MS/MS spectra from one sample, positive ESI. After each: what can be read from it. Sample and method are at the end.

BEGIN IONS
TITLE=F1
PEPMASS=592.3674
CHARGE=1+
125.0963 51 C8H13O+
171.0990 67
189.1118 55 C9H17O4+
190.1166 18
227.1266 100 C12H19O4+
245.1369 40 C12H21O5+
295.1901 18 C17H27O4+
337.1005 13 C12H19NO10+•
369.2237 42
387.2328 57
397.2197 15
415.2292 43 C21H35O8+ (loss of C8H19NO3)
539.3159 31
557.3293 36 C29H49O10+ (loss of H2O + NH3)
END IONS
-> Likely formula C29H50O11 ([M+NH4]+, ion C29H54NO11+). (p = 0.90). RT = 362 s

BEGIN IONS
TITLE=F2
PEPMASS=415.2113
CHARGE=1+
91.0552 16
105.0760 6
107.0850 17 C8H11+
119.0845 100 C9H11+
120.0902 8
133.0678 8
135.0800 15 C9H11O+
157.0073 6
159.0501 8
209.1148 7
214.0912 7
217.1127 9
229.0864 6 C14H13O3+ (loss of C10H18O3)
369.1955 7
END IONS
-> Ion formula C24H31O6+; adduct and structure open. (p = 0.91). RT = 367 s

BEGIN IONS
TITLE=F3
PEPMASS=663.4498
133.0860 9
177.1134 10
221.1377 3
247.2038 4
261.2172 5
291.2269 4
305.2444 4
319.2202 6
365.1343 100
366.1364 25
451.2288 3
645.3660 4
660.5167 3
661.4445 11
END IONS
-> Not annotated. RT = 438 s

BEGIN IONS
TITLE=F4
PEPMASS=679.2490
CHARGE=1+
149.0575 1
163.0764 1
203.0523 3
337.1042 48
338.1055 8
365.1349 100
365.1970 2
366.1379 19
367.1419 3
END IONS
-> Formula only (level 4): C27H42N4O14S, [M+H]+. RT = 22 s

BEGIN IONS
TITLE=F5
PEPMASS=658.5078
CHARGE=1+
89.0602 32 C4H9O2+
117.0907 12 C6H13O2+
131.0704 8 C6H11O3+
133.0853 100 C6H13O3+
177.1109 60 C8H17O4+
178.1134 8
183.2084 11
221.1360 14
271.2605 10
315.2888 8 C19H39O3+
365.1361 11
459.2778 10
641.4832 18 C33H69O11+ (loss of NH3)
658.5115 18 C33H72NO11+ (precursor)
END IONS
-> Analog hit: Polidocanol | CCCCCCCCCCCCOCCOCCOCCOCCOCCOCCOCCOCCOCCO | [M+NH4]+ | delta +58.0419 | +C3H6O. 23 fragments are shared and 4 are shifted. Likely C33H68O11, observed as [M+NH4]+. The formula is firmer than the structure. RT = 454 s

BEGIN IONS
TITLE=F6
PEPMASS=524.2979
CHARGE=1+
95.0855 12 C7H11+
107.0835 6
125.0939 5
135.1163 6 C10H15+
149.0588 13 C9H9O2+
157.0874 6
173.0202 13 C3H10O6P+
253.1447 6
265.2531 7 C18H33O+
295.1496 7
339.2885 100 C21H39O3+ (loss of C3H8NO6P)
340.2918 18
352.2803 11
403.1719 6
END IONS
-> Ion formula C24H47NO9P+; adduct and structure open. Class: Glycerophospholipids. (p = 0.97). RT = 400 s

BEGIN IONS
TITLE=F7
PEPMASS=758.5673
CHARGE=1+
143.1066 12 C8H15O2+
165.1607 6
184.0721 100 C5H15NO4P+
185.0749 14
243.2031 9
260.2351 18
325.0231 6
542.4825 5
560.4891 5
755.3924 7
755.5453 7
756.4227 6
756.5766 6
758.5660 5 C42H81NO8P+ (precursor)
END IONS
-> Likely formula C42H80NO8P ([M+H]+, ion C42H81NO8P+). Class: Glycerophospholipids. (p = 1.00). RT = 564 s

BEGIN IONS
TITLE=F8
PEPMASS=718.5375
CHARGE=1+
121.1118 10
158.9652 16
175.1459 10
184.0710 36
195.0050 19 C5H8O6P+
198.9692 10
226.9478 13
310.8364 15
320.8577 16
365.1269 12
577.5175 100 C37H69O4+ (loss of C2H8NO4P)
578.5278 39 C33H73NO4P+ (loss of C6H4O4)
601.5173 10
621.4299 11
END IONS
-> Ion formula C39H77NO8P+; adduct and structure open. Class: Glycerophospholipids. (p = 0.99). RT = 794 s

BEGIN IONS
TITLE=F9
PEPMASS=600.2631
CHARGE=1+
165.0905 9 C10H13O2+
167.0758 7
181.0507 11 C12H7NO+•
187.0732 13
233.1175 8 C14H17O3+
237.1112 5 C13H17O4+
249.1105 100 C14H17O4+
250.1163 19
251.1274 8 C14H19O4+
283.1471 14 C22H19+
312.1017 6 C21H14NO2+
337.0980 10 C9H21O13+
365.1365 25
369.1313 5
END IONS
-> Lyoniresinol 9'-glucoside, COc1cc(C2c3c(cc(OC)c(O)c3OC)CC(CO)C2COC2OC(CO)C(O)C(O)C2O)cc(OC)c1O or a close isomer (C28H38O13, [M+NH4]+). Class: Lignan glycosides. (p = 0.92). RT = 210 s.
Structure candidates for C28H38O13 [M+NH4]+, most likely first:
- 19% Lyoniresinol 9'-glucoside, COc1cc(C2c3c(cc(OC)c(O)c3OC)CC(CO)C2COC2OC(CO)C(O)C(O)C2O)cc(OC)c1O
- 8% COc1cc(C2c3c(cc(OC)c(OC)c3O)CC(CO)C2COC2OC(CO)C(O)C(O)C2O)cc(OC)c1O
- 7% COc1cc(C2c3c(cc(OC)c(OC)c3O)CC(COC3OC(CO)C(O)C(O)C3O)C2CO)cc(O)c1OC
- 6% COc1cc(C2c3cc(OC)c(O)c(OC)c3CC(CO)C2COC2OC(CO)C(O)C(O)C2O)cc(OC)c1O
- 60% not listed

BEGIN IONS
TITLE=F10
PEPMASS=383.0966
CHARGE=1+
105.0327 87 C7H5O+
149.0590 100 C9H9O2+
181.0338 11 C5H9O7+
199.0440 43 C5H11O8+ (loss of C12H8O2)
207.0476 6
225.0609 30 C7H13O8+ (loss of C10H6O2)
253.0549 9 C8H13O9+ (loss of C9H6O)
333.2469 5
355.1064 6
356.1052 6
END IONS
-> Formula only (level 4): C17H18O10, [M+H]+. RT = 13 s

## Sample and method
Organism: Homo sapiens
Mass spectrometer: maXis
Study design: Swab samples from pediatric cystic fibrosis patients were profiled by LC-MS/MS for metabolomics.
Clinical group: pediatric cystic fibrosis
Method: maXis LC-MS/MS
Project: Pediatric CF samples
Accession: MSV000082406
